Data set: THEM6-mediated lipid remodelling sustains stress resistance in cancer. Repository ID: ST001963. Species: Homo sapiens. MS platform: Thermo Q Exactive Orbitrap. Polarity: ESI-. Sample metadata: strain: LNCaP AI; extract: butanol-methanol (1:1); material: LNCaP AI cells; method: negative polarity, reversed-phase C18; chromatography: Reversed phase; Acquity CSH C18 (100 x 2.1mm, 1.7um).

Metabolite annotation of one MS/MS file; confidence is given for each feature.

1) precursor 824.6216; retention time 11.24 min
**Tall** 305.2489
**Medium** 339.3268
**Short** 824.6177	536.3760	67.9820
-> Likely formula C47H88NO8P ([M-H]-, ion C47H87NO8P-). Likely class: Glycerophospholipids.
Peaks: 305.2489 C20H33O2-; 339.3268 C22H43O2-; 824.6177 C47H87NO8P- precursor

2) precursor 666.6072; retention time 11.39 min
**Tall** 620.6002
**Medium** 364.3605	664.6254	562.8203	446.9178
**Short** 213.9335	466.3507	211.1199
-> The ion is C41H80NO5-.
Peaks: 620.6002 C40H78NO3- loss of CH2O2

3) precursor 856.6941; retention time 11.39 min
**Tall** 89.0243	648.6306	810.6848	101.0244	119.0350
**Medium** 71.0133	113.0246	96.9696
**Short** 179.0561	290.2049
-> [M+HCOO]- of HexCer 42:1;O2, C48H93NO8.
Peaks: 71.0133 C3H3O2-; 89.0243 C3H5O3-; 101.0244 C4H5O3-; 113.0246 C5H5O3-; 119.0350 C4H7O4-; 179.0561 C6H11O6-; 648.6306 C42H82NO3-; 810.6848 C48H92NO8- loss of CH2O2

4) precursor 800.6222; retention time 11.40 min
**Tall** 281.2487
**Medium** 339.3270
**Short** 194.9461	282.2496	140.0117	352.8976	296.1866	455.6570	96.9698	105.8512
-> Level 3: PE 18:1_22:0 | C45H88NO8P | [M-H]-.
Peaks: 281.2487 C18H33O2-; 339.3270 C22H43O2-

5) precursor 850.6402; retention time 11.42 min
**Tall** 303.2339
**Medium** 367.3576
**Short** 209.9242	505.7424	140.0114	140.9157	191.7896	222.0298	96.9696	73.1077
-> phosphatidylethanolamine; PE 20:4_24:0; C49H90NO8P; [M-H]-.
Peaks: 96.9696 H2O4P-; 140.0114 C2H7NO4P-; 303.2339 C20H31O2-; 367.3576 C24H47O2-

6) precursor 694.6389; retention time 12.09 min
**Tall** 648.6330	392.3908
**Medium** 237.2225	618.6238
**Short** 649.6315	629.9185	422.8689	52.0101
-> The ion is C43H84NO5-.
Peaks: 237.2225 C16H29O-; 392.3908 C26H50NO-; 648.6330 C42H82NO3- loss of CH2O2
